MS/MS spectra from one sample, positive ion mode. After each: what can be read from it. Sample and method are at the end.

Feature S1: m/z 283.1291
x: 182.0817 rel: 21 label: C9H12NO3+ / x: 165.0548 rel: 42 label: C9H9O3+ / x: 152.0574 rel: 10 / x: 147.0437 rel: 12 label: C9H7O2+ / x: 137.0800 rel: 10 / x: 136.0761 rel: 71 label: C8H10NO+ / x: 123.0451 rel: 19 label: C7H7O2+ / x: 121.0847 rel: 14 / x: 120.0815 rel: 100 label: C8H10N+ / x: 103.0538 rel: 13 label: C8H7+
ID: Likely formula C13H18N2O5 ([M+H]+, ion C13H19N2O5+). Class: Carboxylic acids and derivatives. RT = 80 s.
Structure candidates for C13H18N2O5 [M+H]+, most likely first: Thr-Tyr, CC(O)C(N)C(=O)NC(Cc1ccc(O)cc1)C(=O)O, p=11%; not listed, p=89%

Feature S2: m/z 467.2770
x: 314.2766 rel: 27 / x: 313.2740 rel: 100 label: C19H37O3+ / x: 294.3167 rel: 12 / x: 239.2387 rel: 14 / x: 155.0104 rel: 97 label: C3H8O5P+ / x: 137.0026 rel: 4 / x: 109.1013 rel: 7 label: C8H13+ / x: 98.9851 rel: 20 label: H4O4P+ / x: 95.0871 rel: 15 / x: 85.1024 rel: 6 label: C6H13+
ID: Composition C22H44O8P+; not identified further. RT = 442 s

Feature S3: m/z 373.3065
x: 356.2827 rel: 8 / x: 355.2930 rel: 7 / x: 338.2726 rel: 11 / x: 337.2839 rel: 9 / x: 141.0670 rel: 10 label: C6H9N2O2+ / x: 133.0988 rel: 12 / x: 116.0712 rel: 69 label: C5H10NO2+ / x: 115.0865 rel: 100 label: C5H11N2O+ / x: 113.0711 rel: 13 label: C5H9N2O+ / x: 97.0773 rel: 7
ID: Likely formula C20H40N2O4 ([M+H]+, ion C20H41N2O4+). Class: Carboxylic acids and derivatives. RT = 325 s.
Structure candidates for C20H40N2O4 [M+H]+, most likely first: CCCCCCCCCCCCC(O)CC(=O)NC(CCCN)C(=O)O (in silico), p=18%; not listed, p=82%

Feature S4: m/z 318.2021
x: 188.0713 rel: 51 / x: 173.1291 rel: 89 label: C8H17N2O2+ / x: 160.1169 rel: 16 / x: 159.1126 rel: 90 label: C7H15N2O2+ / x: 146.0603 rel: 21 label: C9H8NO+ / x: 128.1080 rel: 25 label: C7H14NO+ / x: 116.0696 rel: 22 / x: 114.0909 rel: 15 label: C6H12NO+ / x: 110.0713 rel: 19 label: C5H8N3+ / x: 86.0973 rel: 100 label: C5H12N+
ID: Likely formula C14H27N3O5 ([M+H]+, ion C14H28N3O5+). RT = 210 s

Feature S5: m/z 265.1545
x: 166.0858 rel: 9 label: C9H12NO2+ / x: 121.0847 rel: 10 / x: 120.0809 rel: 100 label: C8H10N+ / x: 117.0743 rel: 1 / x: 116.0710 rel: 16 label: C5H10NO2+ / x: 110.0716 rel: 2 / x: 103.0544 rel: 8 label: C8H7+ / x: 93.0695 rel: 1
ID: Likely formula C14H20N2O3 ([M+H]+, ion C14H21N2O3+). RT = 213 s

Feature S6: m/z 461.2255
x: 243.1347 rel: 100 label: C11H19N2O4+ / x: 215.1413 rel: 27 label: C13H17N3+• / x: 201.0865 rel: 58 / x: 197.1286 rel: 51 label: C10H17N2O2+ / x: 187.1441 rel: 32 label: C9H19N2O2+ / x: 173.0921 rel: 92 label: C7H13N2O3+ / x: 155.0822 rel: 27 label: C7H11N2O2+ / x: 132.1026 rel: 41 label: C6H14NO2+ / x: 102.0563 rel: 46 / x: 86.0973 rel: 34 label: C5H12N+
ID: Composition C19H33N4O9+; not identified further. RT = 200 s

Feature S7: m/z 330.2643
x: 219.2113 rel: 55 label: C16H27+ / x: 149.1323 rel: 46 label: C11H17+ / x: 135.1170 rel: 100 label: C10H15+ / x: 121.1015 rel: 90 label: C9H13+ / x: 107.0862 rel: 46 label: C8H11+ / x: 97.1025 rel: 76 / x: 93.0705 rel: 47 label: C7H9+ / x: 83.0869 rel: 53 / x: 81.0716 rel: 41 / x: 76.0406 rel: 77
ID: Composition C18H36NO4+; not identified further. RT = 407 s

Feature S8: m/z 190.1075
x: 144.1020 rel: 26 label: C7H14NO2+ / x: 127.0942 rel: 7 / x: 126.0917 rel: 67 label: C7H12NO+ / x: 101.0622 rel: 18 / x: 99.0996 rel: 12 / x: 98.0973 rel: 100 label: C6H12N+ / x: 85.0383 rel: 5 / x: 84.0823 rel: 10 / x: 83.0498 rel: 14 label: C5H7O+ / x: 82.0663 rel: 6 label: C5H8N+
ID: Composition C8H16NO4+; not identified further. RT = 41 s

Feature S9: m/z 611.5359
x: 611.5360 rel: 44 label: C36H71N2O5+ precursor / x: 609.2711 rel: 12 / x: 369.3112 rel: 37 label: C21H41N2O3+ / x: 357.3125 rel: 11 label: C20H41N2O3+ / x: 352.2875 rel: 24 / x: 351.2991 rel: 46 / x: 333.2902 rel: 11 label: C21H37N2O+ / x: 237.2220 rel: 13 label: C16H29O+ / x: 116.0713 rel: 16 label: C5H10NO2+ / x: 115.0870 rel: 100 label: C5H11N2O+
ID: Likely formula C36H70N2O5 ([M+H]+, ion C36H71N2O5+). RT = 495 s.
Structure candidates for C36H70N2O5 [M+H]+, most likely first: CCCCCCCCCCCCCC(CC(=O)NC(CCCN)C(=O)O)OC(=O)CCCCCCCCCCCC(C)C (in silico), p=8%; CCCCCCCCCCCCCCC(=O)OC(CCCCCCCCCCCCC)CC(=O)NC(CCCN)C(=O)O (in silico), p=3%; CC(C)CCCCCCCCCCCC(=O)OC(CCCCCCCCCCC(C)C)CC(=O)NC(CCCN)C(=O)O (in silico), p=3%; not listed, p=86%

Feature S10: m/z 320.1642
x: 175.0893 rel: 33 / x: 173.1278 rel: 13 / x: 156.0776 rel: 12 label: C6H10N3O2+ / x: 136.0758 rel: 12 label: C8H10NO+ / x: 129.1017 rel: 16 label: C6H13N2O+ / x: 127.0868 rel: 100 label: C6H11N2O+ / x: 120.0815 rel: 16 label: C8H10N+ / x: 110.0718 rel: 26 label: C5H8N3+ / x: 104.0533 rel: 20 label: C4H10NS+ / x: 86.0979 rel: 18
ID: Likely formula C13H25N3O4S ([M+H]+, ion C13H26N3O4S+). RT = 196 s.
Structure candidates for C13H25N3O4S [M+H]+, most likely first: Ala-Met-Val, CSCCC(NC(=O)C(C)N)C(=O)NC(C(=O)O)C(C)C, p=49%; not listed, p=51%

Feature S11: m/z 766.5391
x: 764.6410 rel: 14 / x: 627.5224 rel: 15 / x: 626.5235 rel: 60 / x: 625.5178 rel: 100 / x: 340.2949 rel: 19 / x: 339.2900 rel: 76 label: C21H39O3+ / x: 330.2761 rel: 10 / x: 265.2520 rel: 14 / x: 203.1781 rel: 12 / x: 164.0090 rel: 13
ID: phosphatidylethanolamine; PE 38:5; C43H76NO8P; [M+H]+. RT = 564 s

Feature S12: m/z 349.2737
x: 332.2657 rel: 20 / x: 331.2642 rel: 85 label: C22H35O2+ / x: 304.2727 rel: 21 / x: 303.2681 rel: 100 label: C21H35O+ / x: 163.1125 rel: 70 label: C11H15O+ / x: 151.1118 rel: 35 label: C10H15O+ / x: 149.0958 rel: 30 label: C10H13O+ / x: 147.1176 rel: 26 label: C11H15+ / x: 135.1166 rel: 40 label: C10H15+ / x: 121.1014 rel: 23 label: C9H13+
ID: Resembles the [M+H]+ spectrum of 6-Oxocativic acid (CC1=CC(=O)C2C(C)(C)CCCC2(C)C1CCC(C)CC(=O)O, m/z 321.2424); the precursor differs by +C2H4. Ion C22H37O3+, neutral C22H36O3. Treat the relationship as a lead only. RT = 393 s

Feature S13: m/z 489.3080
x: 263.1400 rel: 47 label: C14H19N2O3+ / x: 261.1585 rel: 21 / x: 233.1661 rel: 42 label: C14H21N2O+ / x: 230.1592 rel: 17 / x: 229.1548 rel: 100 label: C11H21N2O3+ / x: 205.0967 rel: 16 label: C11H13N2O2+ / x: 199.1819 rel: 17 label: C11H23N2O+ / x: 188.0700 rel: 26 label: C9H8N4O+• / x: 120.0804 rel: 62 label: C8H10N+ / x: 86.0976 rel: 55 label: C5H12N+
ID: Likely formula C26H40N4O5 ([M+H]+, ion C26H41N4O5+). RT = 264 s

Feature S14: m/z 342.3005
x: 297.2978 rel: 28 / x: 296.2953 rel: 100 label: C19H38NO+ / x: 278.2863 rel: 6 / x: 268.2964 rel: 4 / x: 254.2482 rel: 7 label: C16H32NO+ / x: 240.2346 rel: 14 / x: 228.2297 rel: 6 / x: 212.2402 rel: 3 / x: 137.0598 rel: 17 label: C8H9O2+ / x: 95.0871 rel: 3
ID: Likely formula C20H39NO3 ([M+H]+, ion C20H40NO3+). RT = 373 s

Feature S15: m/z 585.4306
x: 585.4296 rel: 100 label: C40H57O3+ precursor / x: 567.4193 rel: 23 label: C40H55O2+ / x: 221.1541 rel: 55 label: C14H21O2+ / x: 203.1427 rel: 34 label: C14H19O+ / x: 173.1320 rel: 30 label: C13H17+ / x: 165.0911 rel: 34 label: C10H13O2+ / x: 159.1171 rel: 26 label: C12H15+ / x: 157.1016 rel: 24 label: C12H13+ / x: 133.1015 rel: 42 label: C10H13+ / x: 121.1015 rel: 28 label: C9H13+
ID: Composition C40H57O3+; not identified further. Class: Prenol lipids. RT = 412 s

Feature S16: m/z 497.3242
x: 341.3094 rel: 2 / x: 229.0461 rel: 6 / x: 184.8873 rel: 3 / x: 173.0210 rel: 10 label: C3H10O6P+ / x: 158.9622 rel: 2 / x: 156.0154 rel: 4 / x: 155.0107 rel: 100 label: C3H8O5P+ / x: 116.9950 rel: 2 / x: 98.9848 rel: 34 label: H4O4P+ / x: 97.1025 rel: 2
ID: [M+H]+ of LPG O-18:1, C24H49O8P. RT = 542 s

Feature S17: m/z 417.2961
x: 401.3426 rel: 16 / x: 266.2481 rel: 31 label: C17H32NO+ / x: 238.2259 rel: 16 / x: 237.2212 rel: 43 label: C16H29O+ / x: 219.2106 rel: 14 label: C16H27+ / x: 175.1482 rel: 15 label: C13H19+ / x: 161.1323 rel: 14 label: C12H17+ / x: 145.0607 rel: 100 label: C5H9N2O3+ / x: 116.0360 rel: 20 / x: 106.0506 rel: 45 label: C3H8NO3+
ID: Likely formula C21H40N2O6 ([M+H]+, ion C21H41N2O6+). RT = 382 s.
Structure candidates for C21H40N2O6 [M+H]+, most likely first: CCCCCCCCCCCCCC(O)CC(=O)NCC(=O)NC(CO)C(=O)O (in silico), p=13%; CC(C)CCCCCCCCCCC(O)CC(=O)NCC(=O)NC(CO)C(=O)O (in silico), p=7%; not listed, p=80%

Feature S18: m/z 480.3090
x: 421.2112 rel: 8 / x: 340.2927 rel: 29 / x: 339.2893 rel: 100 label: C21H39O3+ / x: 313.2748 rel: 20 label: C19H37O3+ / x: 308.2951 rel: 18 label: C20H38NO+ / x: 299.2599 rel: 10 label: C18H35O3+ / x: 285.2430 rel: 27 label: C17H33O3+ / x: 195.0028 rel: 26 / x: 176.9929 rel: 13 / x: 95.0853 rel: 5 label: C7H11+
ID: Fragments are those of a lysophosphatidylethanolamine. Mass fits LPE 18:1, C23H46NO7P, as [M+H]+. The chain is known only by its carbons and double bonds. RT = 395 s

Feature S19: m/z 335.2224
x: 201.1275 rel: 11 label: C14H17O+ / x: 177.0890 rel: 19 / x: 173.1332 rel: 16 label: C13H17+ / x: 150.1003 rel: 11 / x: 149.0963 rel: 100 label: C10H13O+ / x: 135.0796 rel: 17 / x: 133.1006 rel: 11 label: C10H13+ / x: 131.0855 rel: 12 label: C10H11+ / x: 121.1011 rel: 21 label: C9H13+ / x: 105.0703 rel: 14 label: C8H9+
ID: Composition C20H31O4+; not identified further. RT = 316 s

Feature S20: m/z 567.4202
x: 567.4217 rel: 47 label: C40H55O2+ precursor / x: 209.1322 rel: 38 label: C16H17+ / x: 173.1326 rel: 92 label: C13H17+ / x: 171.1166 rel: 43 label: C13H15+ / x: 157.1015 rel: 34 label: C12H13+ / x: 149.0959 rel: 34 label: C10H13O+ / x: 145.1012 rel: 46 label: C11H13+ / x: 133.1010 rel: 63 label: C10H13+ / x: 121.1022 rel: 100 label: C9H13+ / x: 119.0863 rel: 40 label: C9H11+
ID: Likely formula C40H54O2 ([M+H]+, ion C40H55O2+). RT = 433 s.
Structure candidates for C40H54O2 [M+H]+, most likely first: CC(C#CC1=C(C)CC(O)CC1(C)C)=CC=CC(C)=CC=CC=C(C)CCC=C(C)C#CC1=C(C)CC(O)CC1(C)C, p=15%; not listed, p=85%

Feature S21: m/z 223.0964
x: 182.0904 rel: 8 / x: 181.0858 rel: 100 label: C10H13O3+ / x: 163.0756 rel: 21 label: C10H11O2+ / x: 153.0546 rel: 19 label: C8H9O3+ / x: 152.0456 rel: 10 / x: 139.0389 rel: 30 label: C7H7O3+ / x: 135.0813 rel: 3 / x: 135.0437 rel: 4 label: C8H7O2+ / x: 121.0282 rel: 9 label: C7H5O2+ / x: 107.0864 rel: 3
ID: Composition C12H15O4+; not identified further. Class: Fatty Acyls. RT = 313 s.
Structure candidates for C12H16O5 [M+H-H2O]+, most likely first: CMPF, CCCc1oc(CCC(=O)O)c(C(=O)O)c1C, p=30%; not listed, p=70%

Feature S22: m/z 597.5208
x: 597.5216 rel: 32 label: C35H69N2O5+ precursor / x: 370.3114 rel: 9 / x: 369.3112 rel: 33 label: C21H41N2O3+ / x: 352.2887 rel: 24 / x: 351.3010 rel: 39 label: C21H39N2O2+ / x: 343.2953 rel: 9 label: C19H39N2O3+ / x: 333.2914 rel: 13 / x: 237.2216 rel: 10 label: C16H29O+ / x: 116.0714 rel: 15 label: C5H10NO2+ / x: 115.0871 rel: 100 label: C5H11N2O+
ID: Likely formula C35H68N2O5 ([M+H]+, ion C35H69N2O5+). RT = 486 s.
Structure candidates for C35H68N2O5 [M+H]+, most likely first: CCCCCCCCCCCCCC(=O)OC(CCCCCCCCCCCCC)CC(=O)NC(CCCN)C(=O)O (in silico), p=16%; not listed, p=84%

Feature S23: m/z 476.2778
x: 473.2711 rel: 10 / x: 336.2610 rel: 25 / x: 335.2579 rel: 100 label: C21H35O3+ / x: 304.2650 rel: 25 label: C20H34NO+ / x: 261.2202 rel: 9 / x: 135.1174 rel: 8 label: C10H15+ / x: 107.0871 rel: 9 / x: 98.9846 rel: 8 label: H4O4P+ / x: 95.0863 rel: 10 label: C7H11+ / x: 93.0708 rel: 7 label: C7H9+
ID: Level 3: LPE 18:3 | C23H42NO7P | [M+H]+. The chain is known only by its carbons and double bonds. RT = 363 s

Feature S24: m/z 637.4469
x: 225.1618 rel: 68 / x: 221.1541 rel: 100 label: C14H21O2+ / x: 203.1440 rel: 28 label: C14H19O+ / x: 181.1229 rel: 26 label: C11H17O2+ / x: 173.1310 rel: 27 / x: 171.1167 rel: 31 label: C13H15+ / x: 165.0911 rel: 43 label: C10H13O2+ / x: 157.1005 rel: 33 / x: 145.1020 rel: 27 label: C11H13+ / x: 121.1014 rel: 29 label: C9H13+
ID: Likely formula C40H60O6 ([M+H]+, ion C40H61O6+). Class: Prenol lipids. RT = 406 s.
Structure candidates for C40H60O6 [M+H]+, most likely first: Mactraxanthin, CC(C=CC=C(C)C=CC1(O)C(C)(C)CC(O)CC1(C)O)=CC=CC=C(C)C=CC=C(C)C=CC1(O)C(C)(C)CC(O)CC1(C)O, p=24%; not listed, p=76%

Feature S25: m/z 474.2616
x: 334.2451 rel: 23 / x: 333.2418 rel: 100 / x: 302.2486 rel: 29 label: C20H32NO+ / x: 173.0205 rel: 13 label: C3H10O6P+ / x: 161.1327 rel: 22 label: C12H17+ / x: 133.1010 rel: 23 label: C10H13+ / x: 119.0859 rel: 20 label: C9H11+ / x: 105.0712 rel: 14 / x: 95.0855 rel: 13 label: C7H11+ / x: 91.0557 rel: 13
ID: Fragments are those of a lysophosphatidylethanolamine. Mass fits LPE 18:4, C23H40NO7P, as [M+H]+. The chain is known only by its carbons and double bonds. RT = 353 s

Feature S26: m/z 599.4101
x: 221.1526 rel: 65 / x: 209.1328 rel: 72 label: C16H17+ / x: 197.1315 rel: 63 / x: 183.1168 rel: 62 label: C14H15+ / x: 171.1172 rel: 69 label: C13H15+ / x: 161.0965 rel: 100 label: C11H13O+ / x: 157.1011 rel: 88 label: C12H13+ / x: 145.1009 rel: 63 label: C11H13+ / x: 133.1011 rel: 84 label: C10H13+ / x: 119.0860 rel: 84 label: C9H11+
ID: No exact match. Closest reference: Antheraxanthin, CC(C=CC=C(C)C=CC1=C(C)CC(O)CC1(C)C)=CC=CC=C(C)C=CC=C(C)C=CC12OC1(C)CC(O)CC2(C)C ([M+H]+ 585.4302), shifted by +13.9793 (+O -H2). Likely C40H54O4, observed as [M+H]+. The link is tentative. RT = 410 s

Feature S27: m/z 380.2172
x: 188.1488 rel: 7 / x: 187.1444 rel: 100 label: C9H19N2O2+ / x: 169.1332 rel: 5 label: C9H17N2O+ / x: 166.0867 rel: 8 label: C9H12NO2+ / x: 143.1186 rel: 8 label: C7H15N2O+ / x: 142.1226 rel: 20 label: C8H16NO+ / x: 124.1129 rel: 4 label: C8H14N+ / x: 120.0813 rel: 19 label: C8H10N+ / x: 101.0719 rel: 16 label: C4H9N2O+ / x: 86.0984 rel: 16
ID: Likely formula C19H29N3O5 ([M+H]+, ion C19H30N3O5+). Class: Polypeptides. RT = 238 s.
Structure candidates for C19H29N3O5 [M+H]+, most likely first: Thr-Ile-Phe, CCC(C)C(NC(=O)C(N)C(C)O)C(=O)NC(Cc1ccccc1)C(=O)O, p=44%; Thr-Leu-Phe, CC(C)CC(NC(=O)C(N)C(C)O)C(=O)NC(Cc1ccccc1)C(=O)O, p=7%; not listed, p=49%

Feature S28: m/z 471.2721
x: 301.2621 rel: 3 / x: 300.2619 rel: 24 / x: 299.2585 rel: 100 label: C18H35O3+ / x: 225.2209 rel: 2 / x: 173.0208 rel: 4 / x: 155.0101 rel: 11 label: C3H8O5P+ / x: 123.1170 rel: 2 / x: 109.1034 rel: 3 / x: 98.9855 rel: 7 / x: 95.0864 rel: 2
ID: [M+H]+ of LPG 15:0, C21H43O9P. RT = 416 s

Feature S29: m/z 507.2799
x: 243.1337 rel: 57 label: C11H19N2O4+ / x: 229.1546 rel: 64 label: C11H21N2O3+ / x: 221.1276 rel: 41 label: C10H18N2NaO2+ / x: 215.1393 rel: 37 label: C10H19N2O3+ / x: 199.1794 rel: 26 / x: 197.1285 rel: 30 label: C10H17N2O2+ / x: 185.1651 rel: 47 label: C10H21N2O+ / x: 136.0757 rel: 51 label: C8H10NO+ / x: 120.0813 rel: 100 label: C8H10N+ / x: 86.0977 rel: 72
ID: Composition C23H40N4NaO7+; not identified further. This ion alone may not settle the call. RT = 249 s

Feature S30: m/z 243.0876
x: 243.0877 rel: 50 label: C12H11N4O2+ precursor / x: 216.0777 rel: 58 label: C11H10N3O2+ / x: 200.0824 rel: 11 label: C11H10N3O+ / x: 199.0706 rel: 11 / x: 198.0666 rel: 86 label: C11H8N3O+ / x: 173.0892 rel: 9 / x: 172.0878 rel: 100 label: C10H10N3+ / x: 170.0713 rel: 33 label: C10H8N3+ / x: 145.0762 rel: 23 label: C9H9N2+ / x: 130.0651 rel: 14 label: C9H8N+
ID: [M+H]+, C12H10N4O2, Cc1cc2nc3[nH]c(=O)[nH]c(=O)c3nc2cc1C, lumichrome [level 2]. RT = 264 s

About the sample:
Sample origin: Kyphosus hawaiiensis
Acquired on: maXis
Preparation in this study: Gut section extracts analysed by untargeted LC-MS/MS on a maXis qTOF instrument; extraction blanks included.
Run details: treatment: Sargassum diet; setting: farmed; material: hindgut
Project: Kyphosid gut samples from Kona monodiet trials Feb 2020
